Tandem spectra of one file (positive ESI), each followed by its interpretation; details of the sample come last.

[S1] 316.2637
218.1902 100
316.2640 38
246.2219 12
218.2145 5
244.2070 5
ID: Ion formula C21H34NO+; adduct and structure open. Confidence 0.99. Retention 13.1 min.
Peak assignments: 316.2640: C21H34NO+ precursor; 218.1902: C15H24N+

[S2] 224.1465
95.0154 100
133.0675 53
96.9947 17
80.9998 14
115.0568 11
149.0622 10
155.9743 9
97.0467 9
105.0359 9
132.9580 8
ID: Unknown. Retention 13.1 min.

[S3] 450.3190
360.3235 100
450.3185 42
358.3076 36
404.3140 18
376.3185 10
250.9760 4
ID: Ion formula C24H45NNaO5+; adduct and structure open. This ion alone may not settle the call. Confidence 0.96. Retention 13.8 min.
Peak assignments: 450.3185: C24H45NNaO5+ precursor; 360.3235: C22H43NNaO+; 358.3076: C22H41NNaO+

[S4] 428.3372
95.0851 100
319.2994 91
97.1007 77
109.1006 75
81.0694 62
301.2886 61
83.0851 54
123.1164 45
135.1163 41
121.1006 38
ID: Ion formula C24H46NO5+; adduct and structure open. Confidence 0.98. Retention 13.8 min.
Peak assignments: 319.2994: C22H39O+; 301.2886: C22H37+; 135.1163: C10H15+; 123.1164: C9H15+; 121.1006: C9H13+; 109.1006: C8H13+; 97.1007: C7H13+; 95.0851: C7H11+; 83.0851: C6H11+; 81.0694: C6H9+

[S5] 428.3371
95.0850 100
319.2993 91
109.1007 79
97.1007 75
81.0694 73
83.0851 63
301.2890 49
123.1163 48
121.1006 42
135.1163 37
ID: Ion formula C24H46NO5+; adduct and structure open. Confidence 0.96. Retention 13.9 min.
Peak assignments: 319.2993: C22H39O+; 135.1163: C10H15+; 123.1163: C9H15+; 121.1006: C9H13+; 109.1007: C8H13+; 97.1007: C7H13+; 95.0850: C7H11+; 83.0851: C6H11+; 81.0694: C6H9+

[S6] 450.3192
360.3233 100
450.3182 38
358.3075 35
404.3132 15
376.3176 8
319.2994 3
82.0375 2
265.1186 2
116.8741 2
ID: Ion formula C24H45NNaO5+; adduct and structure open. This ion alone may not settle the call. Confidence 0.94. Retention 13.9 min.
Peak assignments: 450.3182: C24H45NNaO5+ precursor; 404.3132: C23H43NNaO3+; 376.3176: C22H43NNaO2+; 360.3233: C22H43NNaO+; 358.3075: C22H41NNaO+

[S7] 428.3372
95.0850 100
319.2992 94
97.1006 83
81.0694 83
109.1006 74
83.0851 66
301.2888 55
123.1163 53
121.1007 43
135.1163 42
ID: Ion formula C24H46NO5+; adduct and structure open. Confidence 0.96. Retention 13.9 min.
Peak assignments: 319.2992: C22H39O+; 301.2888: C22H37+; 135.1163: C10H15+; 123.1163: C9H15+; 121.1007: C9H13+; 109.1006: C8H13+; 97.1006: C7H13+; 95.0850: C7H11+; 83.0851: C6H11+; 81.0694: C6H9+

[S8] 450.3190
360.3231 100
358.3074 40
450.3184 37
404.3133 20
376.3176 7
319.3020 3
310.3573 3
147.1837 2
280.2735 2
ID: Ion formula C24H45NNaO5+; adduct and structure open. This ion alone may not settle the call. Confidence 0.96. Retention 14.0 min.
Peak assignments: 450.3184: C24H45NNaO5+ precursor; 404.3133: C23H43NNaO3+; 376.3176: C22H43NNaO2+; 360.3231: C22H43NNaO+; 358.3074: C22H41NNaO+

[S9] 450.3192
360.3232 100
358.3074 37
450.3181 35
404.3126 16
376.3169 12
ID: Ion formula C24H45NNaO5+; adduct and structure open. This ion alone may not settle the call. Confidence 0.94. Retention 14.0 min.
Peak assignments: 450.3181: C24H45NNaO5+ precursor; 404.3126: C23H43NNaO3+; 376.3169: C22H43NNaO2+; 360.3232: C22H43NNaO+; 358.3074: C22H41NNaO+

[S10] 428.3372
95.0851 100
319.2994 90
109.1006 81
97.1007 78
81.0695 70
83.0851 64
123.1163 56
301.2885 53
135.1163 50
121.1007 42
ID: Ion formula C24H46NO5+; adduct and structure open. Confidence 0.96. Retention 14.1 min.
Peak assignments: 319.2994: C22H39O+; 301.2885: C22H37+; 135.1163: C10H15+; 123.1163: C9H15+; 121.1007: C9H13+; 109.1006: C8H13+; 97.1007: C7H13+; 95.0851: C7H11+; 83.0851: C6H11+; 81.0695: C6H9+

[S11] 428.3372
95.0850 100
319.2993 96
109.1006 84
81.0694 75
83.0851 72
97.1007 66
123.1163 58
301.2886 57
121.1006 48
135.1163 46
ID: Ion formula C24H46NO5+; adduct and structure open. Confidence 0.96. Retention 14.1 min.
Peak assignments: 319.2993: C22H39O+; 301.2886: C22H37+; 135.1163: C10H15+; 123.1163: C9H15+; 121.1006: C9H13+; 109.1006: C8H13+; 97.1007: C7H13+; 95.0850: C7H11+; 83.0851: C6H11+; 81.0694: C6H9+

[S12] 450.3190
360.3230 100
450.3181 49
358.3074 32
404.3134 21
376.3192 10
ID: Ion formula C24H45NNaO5+; adduct and structure open. This ion alone may not settle the call. Confidence 0.96. Retention 14.1 min.
Peak assignments: 450.3181: C24H45NNaO5+ precursor; 376.3192: C24H42NO2+; 360.3230: C22H43NNaO+; 358.3074: C22H41NNaO+

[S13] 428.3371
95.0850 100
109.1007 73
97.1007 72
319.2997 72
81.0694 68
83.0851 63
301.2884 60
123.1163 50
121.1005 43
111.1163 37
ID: Ion formula C24H46NO5+; adduct and structure open. Confidence 0.98. Retention 14.2 min.
Peak assignments: 301.2884: C22H37+; 123.1163: C9H15+; 121.1005: C9H13+; 111.1163: C8H15+; 109.1007: C8H13+; 97.1007: C7H13+; 95.0850: C7H11+; 83.0851: C6H11+; 81.0694: C6H9+

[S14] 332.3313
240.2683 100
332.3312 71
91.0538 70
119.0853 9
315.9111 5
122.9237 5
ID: Ion formula C23H42N+; adduct and structure open. Class: Benzene and substituted derivatives. Confidence 1.00. Retention 14.8 min.
Peak assignments: 332.3312: C23H42N+ precursor; 240.2683: C16H34N+; 119.0853: C9H11+; 91.0538: C7H7+

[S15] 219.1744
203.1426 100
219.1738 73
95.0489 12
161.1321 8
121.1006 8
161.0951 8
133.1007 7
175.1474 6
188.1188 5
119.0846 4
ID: Ion formula C15H23O+; adduct and structure open. Class: Benzene and substituted derivatives. Confidence 1.00. Retention 14.8 min.
Peak assignments: 219.1738: C15H23O+ precursor; 203.1426: C14H19O+; 175.1474: C13H19+; 161.1321: C12H17+; 161.0951: C11H13O+; 133.1007: C10H13+; 121.1006: C9H13+; 119.0846: C9H11+; 95.0489: C6H7O+

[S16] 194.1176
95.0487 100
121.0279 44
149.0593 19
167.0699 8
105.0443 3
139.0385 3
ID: Ion formula C11H16NO2+; adduct and structure open. Class: Benzene and substituted derivatives. Confidence 0.99. Retention 15.0 min.
Peak assignments: 149.0593: C9H9O2+; 121.0279: C7H5O2+; 95.0487: C6H7O+

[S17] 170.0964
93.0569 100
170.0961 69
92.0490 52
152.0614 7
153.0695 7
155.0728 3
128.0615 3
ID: [M+H]+ of Diphenylamine (C12H11N); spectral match. c1ccc(Nc2ccccc2)cc1. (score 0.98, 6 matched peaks). Retention 15.0 min.
Peak assignments: 170.0961: C12H12N+ precursor; 153.0695: C12H9+; 93.0569: C6H7N+•; 92.0490: C6H6N+ (piece *Nc1ccccc1)

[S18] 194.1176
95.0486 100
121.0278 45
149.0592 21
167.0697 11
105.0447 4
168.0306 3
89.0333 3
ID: Ion formula C11H16NO2+; adduct and structure open. Class: Benzene and substituted derivatives. Confidence 1.00. Retention 15.1 min.
Peak assignments: 149.0592: C9H9O2+; 121.0278: C7H5O2+; 95.0486: C6H7O+

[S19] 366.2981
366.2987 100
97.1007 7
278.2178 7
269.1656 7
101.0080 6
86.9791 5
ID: Not annotated. Retention 15.1 min.

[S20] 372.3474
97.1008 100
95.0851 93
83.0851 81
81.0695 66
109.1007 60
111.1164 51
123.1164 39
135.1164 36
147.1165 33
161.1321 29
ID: Ion formula C22H46NO3+; adduct and structure open. Confidence 1.00. Retention 16.2 min.
Peak assignments: 161.1321: C12H17+; 147.1165: C11H15+; 135.1164: C10H15+; 123.1164: C9H15+; 111.1164: C8H15+; 109.1007: C8H13+; 97.1008: C7H13+; 95.0851: C7H11+; 83.0851: C6H11+; 81.0695: C6H9+

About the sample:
Acquired on: Orbitrap Fusion
Sample metadata: method: HSS T3 reversed-phase LC, positive ESI, Orbitrap Fusion; run type: blank
Data set: Sorghum Root Metabolomics
Tags: Sorghum, root, plant
